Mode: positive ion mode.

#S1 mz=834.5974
184.0734	65	C5H15NO4P+
649.6639	2
650.6880	12
651.6459	9
773.7501	10
774.7460	100
775.6703	83
Interpretation: [M+H]+ of PC 40:6, C48H84NO8P (rule-based lipid annotation). Elutes at 19.8 min.

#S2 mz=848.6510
184.0733	100	C5H15NO4P+
526.3989	16
562.5244	3
664.7034	4
665.7501	4
788.7073	93
789.7192	69
Interpretation: Level 3: PC O-42:6 | C50H90NO7P | [M+H]+. Only the total of carbons and double bonds is known. Elutes at 22.8 min.

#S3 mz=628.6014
250.2530	12	C17H32N+
252.2686	9	C17H34N+
262.2527	100	C18H32N+
264.2681	77	C18H34N+
280.2632	19	C18H34NO+
282.2788	15	C18H36NO+
383.3152	2
411.3464	2
610.5923	5	C42H76NO+
628.5999	6	C42H78NO2+ precursor
Interpretation: ceramide; Cer 42:3;O2; C42H79NO3; [M+H-H2O]+. Only the total of carbons and double bonds is known. Elutes at 23.7 min.

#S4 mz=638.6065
283.2629	99	C18H35O2+
311.2942	100	C20H39O2+
638.6085	45	C40H80NO4+ precursor
Interpretation: Composition C40H80NO4+; not identified further. (p = 0.95). Elutes at 23.9 min.

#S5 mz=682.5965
95.0853	13	C7H11+
97.1009	6	C7H13+
109.1010	10	C8H13+
111.1167	4
121.1011	6	C9H13+
123.1167	5	C9H15+
135.1168	8	C10H15+
137.1325	3
149.1325	4
151.1481	2
165.1638	3
239.2370	10	C16H31O+
247.2419	6	C18H31+
265.2525	18	C18H33O+
283.2629	4	C18H35O2+
297.2787	13	C19H37O2+
311.2943	16	C20H39O2+
313.2743	2
383.3155	77	C23H43O4+
384.3184	6
409.3310	100	C25H45O4+
410.3346	10
577.5187	55	C37H69O4+
578.5219	8
Interpretation: Likely formula C41H76O6 ([M+NH4]+, ion C41H80NO6+). Class: Glycerolipids. (p = 0.99). Elutes at 24.8 min.

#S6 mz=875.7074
93.0695	1	C7H9+
95.0852	1	C7H11+
107.0852	1
109.1010	1	C8H13+
121.1012	1	C9H13+
123.1167	1	C9H15+
163.1480	1	C12H19+
239.2368	1
263.2367	1	C18H31O+
301.2137	1	C18H30NaO2+
313.2731	1	C19H37O3+
337.2737	1	C21H37O3+
571.4710	1
573.4872	6	C37H65O4+
574.4911	1
575.5029	10	C37H67O4+
576.5061	2
577.5191	1
593.4548	2
595.4695	10
596.4725	2
597.4857	19
598.4898	4
599.5031	2	C39H67O4+
619.4696	13	C39H64NaO4+
620.4733	3
621.4854	2
875.7097	100	C55H96NaO6+ precursor
Interpretation: Likely formula C55H96O6 ([M+Na]+, ion C55H96NaO6+). Class: Glycerolipids. (p = 0.98). Elutes at 27.0 min.

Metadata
Instrument: LTQ Velos ETD
Method: LC-MS/MS lipidomics, positive mode
Run type: pooled QC
Dataset: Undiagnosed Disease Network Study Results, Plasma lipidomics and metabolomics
